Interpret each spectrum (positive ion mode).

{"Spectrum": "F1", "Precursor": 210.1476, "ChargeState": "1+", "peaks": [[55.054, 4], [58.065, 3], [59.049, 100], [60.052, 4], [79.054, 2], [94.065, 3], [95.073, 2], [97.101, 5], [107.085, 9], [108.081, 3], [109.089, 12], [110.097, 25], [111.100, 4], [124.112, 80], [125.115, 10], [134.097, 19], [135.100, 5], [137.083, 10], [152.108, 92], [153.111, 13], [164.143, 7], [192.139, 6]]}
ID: Composition C12H20NO2+; not identified further. Estimated probability 0.99. Elutes at 9.1 min.
Annotated peaks: 55.054 = C4H7+ loss of C8H13NO2 | 59.049 = C3H7O+ loss of C9H13NO | 97.101 = C7H13+ loss of C5H7NO2 | 107.085 = C8H11+ loss of C4H9NO2 | 110.097 = C7H12N+ loss of C5H8O2 | 124.112 = C8H14N+ loss of C4H6O2 | 134.097 = C9H12N+ loss of C3H8O2 | 152.108 = C9H14NO+ loss of C3H6O | 164.143 = C11H18N+ loss of CH2O2 | 192.139 = C12H18NO+ loss of H2O

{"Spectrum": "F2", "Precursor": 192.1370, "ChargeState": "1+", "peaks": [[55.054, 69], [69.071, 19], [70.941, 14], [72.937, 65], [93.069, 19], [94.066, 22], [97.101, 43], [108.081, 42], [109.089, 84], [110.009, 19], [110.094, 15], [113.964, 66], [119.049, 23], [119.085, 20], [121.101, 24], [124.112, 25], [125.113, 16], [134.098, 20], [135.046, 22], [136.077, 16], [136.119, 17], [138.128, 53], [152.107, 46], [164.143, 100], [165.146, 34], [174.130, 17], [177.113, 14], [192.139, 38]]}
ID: Likely formula C12H17NO ([M+H]+, ion C12H18NO+). Estimated probability 0.71. Elutes at 9.1 min.
Annotated peaks: 55.054 = C4H7+ loss of C8H11NO | 69.071 = C5H9+ loss of C7H9NO | 93.069 = C7H9+ loss of C5H9NO | 97.101 = C7H13+ loss of C5H5NO | 108.081 = C7H10N+ loss of C5H8O | 119.049 = C8H7O+ loss of C4H11N | 119.085 = C9H11+ loss of C3H7NO | 121.101 = C9H13+ loss of C3H5NO | 124.112 = C8H14N+ loss of C4H4O | 138.128 = C9H16N+ loss of C3H2O | 152.107 = C9H14NO+ loss of C3H4 | 164.143 = C11H18N+ loss of CO | 192.139 = precursor

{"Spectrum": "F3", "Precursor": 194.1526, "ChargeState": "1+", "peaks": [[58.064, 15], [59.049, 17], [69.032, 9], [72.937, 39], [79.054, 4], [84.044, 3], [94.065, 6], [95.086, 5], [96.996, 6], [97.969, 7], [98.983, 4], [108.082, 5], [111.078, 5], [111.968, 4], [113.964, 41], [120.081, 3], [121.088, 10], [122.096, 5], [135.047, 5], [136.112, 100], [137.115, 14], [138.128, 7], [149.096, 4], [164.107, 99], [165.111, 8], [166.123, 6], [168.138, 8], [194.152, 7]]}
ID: Composition C12H20NO+; not identified further. Estimated probability 0.94. Elutes at 9.4 min.
Annotated peaks: 58.064 = C3H8N+ loss of C9H12O | 59.049 = C3H7O+ loss of C9H13N | 94.065 = C6H8N+ loss of C6H12O | 95.086 = C7H11+ loss of C5H9NO | 122.096 = C8H12N+ loss of C4H8O | 136.112 = C9H14N+ loss of C3H6O | 138.128 = C9H16N+ loss of C3H4O | 164.107 = C10H14NO+ loss of C2H6 | 166.123 = C10H16NO+ loss of C2H4 | 168.138 = C10H18NO+ loss of C2H2 | 194.152 = precursor

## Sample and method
Organism or sample type: Streptomyces sp.
Preparation in this study: Extracts of broth and mycelium from cultures in medium A and GYM, some with XAD resin; Agilent 6550 Q-TOF LC-MS; data converted to mzXML.
Strain: CBMAI 2043
Material: mycelium
Data set: Endophytic Streptomyces sp. CBMAI 2043
Keywords: Streptomyces, endophytic, Citrus
Repository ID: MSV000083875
